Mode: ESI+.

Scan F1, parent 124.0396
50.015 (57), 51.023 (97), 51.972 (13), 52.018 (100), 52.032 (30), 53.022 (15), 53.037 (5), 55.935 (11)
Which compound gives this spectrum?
[M+H]+ of nicotinic acid (C6H5NO2); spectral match. O=C(O)c1cccnc1. RT 28 s.
Peaks: 51.023 C4H3+ (loss of C2H3NO2); 52.018 C3H2N+ (loss of C3H4O2)

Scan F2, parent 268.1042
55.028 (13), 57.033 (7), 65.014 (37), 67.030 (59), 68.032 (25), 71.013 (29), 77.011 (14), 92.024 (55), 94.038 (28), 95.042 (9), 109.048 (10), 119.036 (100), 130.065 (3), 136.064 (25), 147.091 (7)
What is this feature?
Level 3: C10H13N5O4 | [M+H]+ | Adenosine or isomer | Nc1ncnc2c1ncn2C1OC(CO)C(O)C1O. RT 22 s.
Peaks: 55.028 C2H3N2+; 65.014 C3HN2+; 67.030 C3H3N2+; 71.013 C3H3O2+ (loss of C7H11N5O2); 92.024 C4H2N3+ (loss of C6H12N2O4)

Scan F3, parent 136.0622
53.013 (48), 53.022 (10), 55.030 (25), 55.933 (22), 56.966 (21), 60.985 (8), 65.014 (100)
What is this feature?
Ion formula C5H6N5+; adduct and structure open. Possibly formed in the source. RT 30 s.
Peaks: 53.013 C2HN2+ (loss of C3H5N3); 55.030 C2H3N2+ (loss of C3H3N3); 65.014 C3HN2+ (loss of C2H5N3)

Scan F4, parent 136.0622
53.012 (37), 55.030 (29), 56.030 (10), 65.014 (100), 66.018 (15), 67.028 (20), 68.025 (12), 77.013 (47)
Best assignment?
Ion formula C5H6N5+; adduct and structure open. Possibly formed in the source. RT 29 s.
Peaks: 53.012 C2HN2+ (loss of C3H5N3); 55.030 C2H3N2+ (loss of C3H3N3); 65.014 C3HN2+ (loss of C2H5N3); 67.028 C3H3N2+ (loss of C2H3N3); 77.013 C4HN2+ (loss of CH5N3)

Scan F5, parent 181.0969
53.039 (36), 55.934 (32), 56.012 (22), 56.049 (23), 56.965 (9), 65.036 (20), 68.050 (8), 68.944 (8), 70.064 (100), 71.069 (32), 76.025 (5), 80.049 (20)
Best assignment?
Ion formula C9H13N2O2+; adduct and structure open. RT 35 s.
Peaks: 53.039 C4H5+ (loss of C5H8N2O2); 56.012 C2H2NO+ (loss of C7H11NO); 56.049 C3H6N+ (loss of C6H7NO2); 68.050 C4H6N+ (loss of C5H7NO2); 70.064 C4H8N+ (loss of C5H5NO2); 80.049 C5H6N+ (loss of C4H7NO2)

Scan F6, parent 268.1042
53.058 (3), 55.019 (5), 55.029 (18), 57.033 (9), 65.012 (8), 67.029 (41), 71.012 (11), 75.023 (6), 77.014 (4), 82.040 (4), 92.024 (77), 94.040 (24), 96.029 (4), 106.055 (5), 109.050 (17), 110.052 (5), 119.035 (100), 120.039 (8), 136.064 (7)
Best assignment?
Tentative: Adenosine (C10H13N5O4, [M+H]+), Nc1ncnc2c1ncn2C1OC(CO)C(O)C1O, or a close isomer. RT 21 s.
Peaks: 55.029 C2H3N2+; 65.012 C3HN2+; 67.029 C3H3N2+; 71.012 C3H3O2+ (loss of C7H11N5O2); 92.024 C4H2N3+ (loss of C6H12N2O4)

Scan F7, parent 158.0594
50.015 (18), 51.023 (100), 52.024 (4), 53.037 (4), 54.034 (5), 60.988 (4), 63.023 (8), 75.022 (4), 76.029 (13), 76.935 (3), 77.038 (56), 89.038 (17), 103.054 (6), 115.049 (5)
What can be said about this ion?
Ion formula C10H8NO+; adduct and structure open. RT 45 s.
Peaks: 51.023 C4H3+ (loss of C6H5NO); 53.037 C4H5+ (loss of C6H3NO); 54.034 C3H4N+ (loss of C7H4O); 63.023 C5H3+ (loss of C5H5NO); 77.038 C6H5+ (loss of C4H3NO); 89.038 C7H5+ (loss of C3H3NO); 103.054 C8H7+ (loss of C2HNO)

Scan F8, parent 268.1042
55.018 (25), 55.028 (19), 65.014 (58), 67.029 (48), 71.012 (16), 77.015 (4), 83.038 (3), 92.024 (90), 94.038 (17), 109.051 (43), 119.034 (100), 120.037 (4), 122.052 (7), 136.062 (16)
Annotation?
[M+H]+ of C10H13N5O4. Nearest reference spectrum Adenosine, Nc1ncnc2c1ncn2C1OC(CO)C(O)C1O; the fit is partial, so an isomer is as likely. RT 29 s.
Peaks: 55.028 C2H3N2+; 65.014 C3HN2+; 67.029 C3H3N2+; 71.012 C3H3O2+ (loss of C7H11N5O2); 92.024 C4H2N3+ (loss of C6H12N2O4)

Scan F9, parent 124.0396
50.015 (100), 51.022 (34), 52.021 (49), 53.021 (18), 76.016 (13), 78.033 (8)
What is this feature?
Ion formula C6H6NO2+; adduct and structure open. RT 30 s.
Peaks: 51.022 C4H3+ (loss of C2H3NO2); 78.033 C5H4N+ (loss of CH2O2)

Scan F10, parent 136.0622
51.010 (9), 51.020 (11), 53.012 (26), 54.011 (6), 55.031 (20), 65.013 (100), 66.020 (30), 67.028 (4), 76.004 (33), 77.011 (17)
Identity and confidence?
Ion formula C5H6N5+; adduct and structure open. Possibly formed in the source. RT 29 s.
Peaks: 53.012 C2HN2+ (loss of C3H5N3); 65.013 C3HN2+ (loss of C2H5N3)

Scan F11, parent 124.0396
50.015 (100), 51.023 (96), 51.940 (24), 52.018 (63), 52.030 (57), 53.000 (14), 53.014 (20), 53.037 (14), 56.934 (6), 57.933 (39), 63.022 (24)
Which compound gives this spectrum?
[M+H]+ of C6H5NO2. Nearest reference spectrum nicotinic acid, O=C(O)c1cccnc1; the fit is partial, so an isomer is as likely. RT 32 s.
Peaks: 51.023 C4H3+ (loss of C2H3NO2); 52.018 C3H2N+ (loss of C3H4O2); 53.037 C4H5+ (loss of C2HNO2)

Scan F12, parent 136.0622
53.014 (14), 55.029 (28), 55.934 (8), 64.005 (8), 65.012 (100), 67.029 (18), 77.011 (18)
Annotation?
Formula C5H5N5, ion [M+H]+. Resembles Adenine (Nc1nc[nH]c2ncnc1-2) but not peak for peak; possibly an isomer. Possibly an in-source product of F8. RT 30 s.
Peaks: 53.014 C2HN2+ (loss of C3H5N3); 55.029 C2H3N2+ (loss of C3H3N3); 65.012 C3HN2+ (loss of C2H5N3); 67.029 C3H3N2+ (loss of C2H3N3)

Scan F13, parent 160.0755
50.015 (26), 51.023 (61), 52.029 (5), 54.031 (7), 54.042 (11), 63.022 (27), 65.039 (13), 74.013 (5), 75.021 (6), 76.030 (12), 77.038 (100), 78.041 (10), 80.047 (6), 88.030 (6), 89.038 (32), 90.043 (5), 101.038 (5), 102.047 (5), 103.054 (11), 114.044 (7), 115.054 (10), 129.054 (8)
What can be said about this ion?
Ion formula C10H10NO+; adduct and structure open. RT 32 s.
Peaks: 51.023 C4H3+ (loss of C6H7NO); 63.022 C5H3+ (loss of C5H7NO); 65.039 C5H5+ (loss of C5H5NO); 77.038 C6H5+ (loss of C4H5NO); 89.038 C7H5+ (loss of C3H5NO); 101.038 C8H5+ (loss of C2H5NO); 103.054 C8H7+ (loss of C2H3NO); 115.054 C9H7+ (loss of CH3NO)

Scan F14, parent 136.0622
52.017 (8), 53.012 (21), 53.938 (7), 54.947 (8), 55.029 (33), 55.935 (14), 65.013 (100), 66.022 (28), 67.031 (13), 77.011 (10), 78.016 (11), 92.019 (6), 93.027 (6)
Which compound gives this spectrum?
Ion formula C5H6N5+; adduct and structure open. Possibly formed in the source. RT 28 s.
Peaks: 52.017 C3H2N+ (loss of C2H4N4); 53.012 C2HN2+ (loss of C3H5N3); 55.029 C2H3N2+ (loss of C3H3N3); 65.013 C3HN2+ (loss of C2H5N3)

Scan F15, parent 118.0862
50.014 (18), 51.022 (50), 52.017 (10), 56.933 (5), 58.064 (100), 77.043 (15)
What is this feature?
Ion formula C5H12NO2+; adduct and structure open. RT 41 s.
Peaks: 51.022 C4H3+ (loss of CH9NO2); 52.017 C3H2N+ (loss of C2H10O2); 58.064 C3H8N+ (loss of C2H4O2)

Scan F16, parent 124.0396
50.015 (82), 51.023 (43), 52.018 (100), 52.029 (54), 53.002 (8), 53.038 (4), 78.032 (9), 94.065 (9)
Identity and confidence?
[M+H]+, C6H5NO2, O=C(O)c1cccnc1, nicotinic acid [level 2]. RT 28 s.
Peaks: 51.023 C4H3+ (loss of C2H3NO2); 52.018 C3H2N+ (loss of C3H4O2); 53.038 C4H5+ (loss of C2HNO2)

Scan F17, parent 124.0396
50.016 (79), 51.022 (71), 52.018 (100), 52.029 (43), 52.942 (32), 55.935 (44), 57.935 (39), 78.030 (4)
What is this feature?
Likely formula C6H5NO2 ([M+H]+, ion C6H6NO2+). RT 32 s.
Ranked candidates for C6H5NO2 [M+H]+: 0.21 Picolinic acid, O=C(O)c1ccccn1; 0.20 nicotinic acid, O=C(O)c1cccnc1; 0.08 Isonicotinic acid, O=C(O)c1ccncc1; 0.04 Nitrobenzene, O=[N+]([O-])c1ccccc1; 0.47 something else
Peaks: 51.022 C4H3+ (loss of C2H3NO2); 52.018 C3H2N+ (loss of C3H4O2)

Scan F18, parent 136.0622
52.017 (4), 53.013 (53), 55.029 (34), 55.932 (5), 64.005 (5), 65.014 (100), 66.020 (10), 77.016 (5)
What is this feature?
Ion formula C5H6N5+; adduct and structure open. Possibly formed in the source. RT 28 s.
Peaks: 53.013 C2HN2+ (loss of C3H5N3); 55.029 C2H3N2+ (loss of C3H3N3); 65.014 C3HN2+ (loss of C2H5N3)

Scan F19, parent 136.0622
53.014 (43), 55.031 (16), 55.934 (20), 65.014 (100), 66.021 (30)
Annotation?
Ion formula C5H6N5+; adduct and structure open. Possibly formed in the source. RT 22 s.
Peaks: 53.014 C2HN2+ (loss of C3H5N3); 65.014 C3HN2+ (loss of C2H5N3)

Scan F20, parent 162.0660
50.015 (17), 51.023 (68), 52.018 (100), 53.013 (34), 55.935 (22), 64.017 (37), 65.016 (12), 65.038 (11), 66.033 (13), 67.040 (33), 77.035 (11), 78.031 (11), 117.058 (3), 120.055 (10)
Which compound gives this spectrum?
Likely formula C8H7N3O ([M+H]+, ion C8H8N3O+). RT 51 s.
Peaks: 51.023 C4H3+ (loss of C4H5N3O); 52.018 C3H2N+ (loss of C5H6N2O); 53.013 C2HN2+ (loss of C6H7NO); 64.017 C4H2N+ (loss of C4H6N2O); 65.038 C5H5+ (loss of C3H3N3O); 66.033 C4H4N+ (loss of C4H4N2O); 120.055 C6H6N3+ (loss of C2H2O)

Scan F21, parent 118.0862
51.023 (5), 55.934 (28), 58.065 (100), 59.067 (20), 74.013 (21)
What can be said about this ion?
Ion formula C5H12NO2+; adduct and structure open. RT 10 s.
Peaks: 51.023 C4H3+ (loss of CH9NO2); 58.065 C3H8N+ (loss of C2H4O2)

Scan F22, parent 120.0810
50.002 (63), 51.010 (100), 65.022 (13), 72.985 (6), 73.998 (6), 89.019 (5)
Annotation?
Ion formula C8H10N+; adduct and structure open. RT 72 s.
Peaks: 50.002 C3N+ (loss of C5H10)

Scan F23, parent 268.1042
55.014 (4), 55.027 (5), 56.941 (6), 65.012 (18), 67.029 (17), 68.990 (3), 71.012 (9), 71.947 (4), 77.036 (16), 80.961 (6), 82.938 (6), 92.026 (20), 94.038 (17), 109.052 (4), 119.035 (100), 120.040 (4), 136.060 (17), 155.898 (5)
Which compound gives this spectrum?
Tentative: Adenosine (C10H13N5O4, [M+H]+), Nc1ncnc2c1ncn2C1OC(CO)C(O)C1O, or a close isomer. RT 23 s.
Peaks: 55.027 C2H3N2+; 65.012 C3HN2+; 67.029 C3H3N2+; 71.012 C3H3O2+ (loss of C7H11N5O2)

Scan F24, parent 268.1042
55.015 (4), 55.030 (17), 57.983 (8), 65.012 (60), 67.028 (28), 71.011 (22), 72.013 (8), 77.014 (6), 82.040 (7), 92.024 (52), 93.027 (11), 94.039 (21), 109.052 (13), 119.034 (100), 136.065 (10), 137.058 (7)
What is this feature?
Formula C10H13N5O4, ion [M+H]+. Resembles Adenosine (Nc1ncnc2c1ncn2C1OC(CO)C(O)C1O) but not peak for peak; possibly an isomer. RT 21 s.
Peaks: 55.030 C2H3N2+; 65.012 C3HN2+; 67.028 C3H3N2+; 92.024 C4H2N3+ (loss of C6H12N2O4)

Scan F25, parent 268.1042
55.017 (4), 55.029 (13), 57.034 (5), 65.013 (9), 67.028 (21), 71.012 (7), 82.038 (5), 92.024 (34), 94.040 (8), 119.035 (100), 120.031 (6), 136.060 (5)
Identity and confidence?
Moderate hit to Adenosine, Nc1ncnc2c1ncn2C1OC(CO)C(O)C1O; C10H13N5O4 as [M+H]+. The formula is firmer than the structure. RT 28 s.
Peaks: 55.029 C2H3N2+; 65.013 C3HN2+; 67.028 C3H3N2+; 71.012 C3H3O2+ (loss of C7H11N5O2); 92.024 C4H2N3+ (loss of C6H12N2O4); 119.035 C5H3N4+ (loss of C5H11NO4)

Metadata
Organism or sample type: Antarctic bacteria
Instrument: Agilent QTOF
Title: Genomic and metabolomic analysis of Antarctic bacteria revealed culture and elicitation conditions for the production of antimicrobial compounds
Tags: Metabolome, Antarctic, Bacteria
Accession: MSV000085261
